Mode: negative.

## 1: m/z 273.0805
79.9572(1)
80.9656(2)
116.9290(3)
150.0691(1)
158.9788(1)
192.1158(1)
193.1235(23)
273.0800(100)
Likely formula C12H18O5S ([M-H]-, ion C12H17O5S-). Class: Organic sulfuric acids and derivatives.
Candidates for C12H18O5S [M-H]-, with the chance of each: [4-hydroxy-3,5-di(propan-2-yl)phenyl] hydrogen sulfate, CC(C)c1cc(OS(=O)(=O)O)cc(C(C)C)c1O, p=9% | CC(C)c1cc(OS(=O)(=O)O)c(C(C)C)cc1O (in silico), p=5% | CC(C)c1cc(O)cc(C(C)C)c1OS(=O)(=O)O (in silico), p=3% | not listed, p=83%
Fragment ions: 273.0800 C12H17O5S- (precursor) | 193.1235 C12H17O2- (loss of SO3) | 80.9656 HO3S- (loss of C12H16O2)

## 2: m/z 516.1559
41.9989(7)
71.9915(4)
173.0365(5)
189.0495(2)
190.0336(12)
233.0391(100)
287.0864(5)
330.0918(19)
Likely formula C23H27N5O7S ([M-H]-, ion C23H26N5O7S-).
Candidates for C23H27N5O7S [M-H]-, with the chance of each: piperacillin, CCN1CCN(C(=O)NC(C(=O)NC2C(=O)N3C2SC(C)(C)C3C(=O)O)c2ccccc2)C(=O)C1=O, p=32% | CCN1CCN(C(=O)NC(C(=O)NC2=CNC(C(=O)O)C(C)(C)SC2=O)c2ccccc2)C(=O)C1=O, p=4% | not listed, p=64%
Fragment ions: 330.0918 C16H16N3O3S- (loss of C7H10N2O4) | 287.0864 C15H15N2O2S- | 190.0336 C10H8NOS- | 173.0365 C9H5N2O2- | 41.9989 CNO-

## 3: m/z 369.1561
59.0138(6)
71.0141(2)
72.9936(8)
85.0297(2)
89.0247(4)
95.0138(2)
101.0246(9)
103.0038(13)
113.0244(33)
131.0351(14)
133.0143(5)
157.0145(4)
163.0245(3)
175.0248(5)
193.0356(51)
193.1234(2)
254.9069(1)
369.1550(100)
Likely formula C18H26O8 ([M-H]-, ion C18H25O8-). Class: Organooxygen compounds.
Candidates for C18H26O8 [M-H]-, with the chance of each: CCCCCc1cccc(O)c1COC1OC(C(=O)O)C(O)C(O)C1O (in silico), p=10% | not listed, p=90%
Fragment ions: 369.1550 C18H25O8- (precursor) | 193.0356 C6H9O7- (loss of C12H16O) | 175.0248 C6H7O6- (loss of C12H18O2) | 163.0245 C5H7O6- | 157.0145 C6H5O5- | 133.0143 C4H5O5- | 131.0351 C5H7O4- | 113.0244 C5H5O3- | 103.0038 C3H3O4- | 101.0246 C4H5O3- | 89.0247 C3H5O3- | 85.0297 C4H5O2- | 72.9936 C2HO3- | 71.0141 C3H3O2- | 59.0138 C2H3O2-
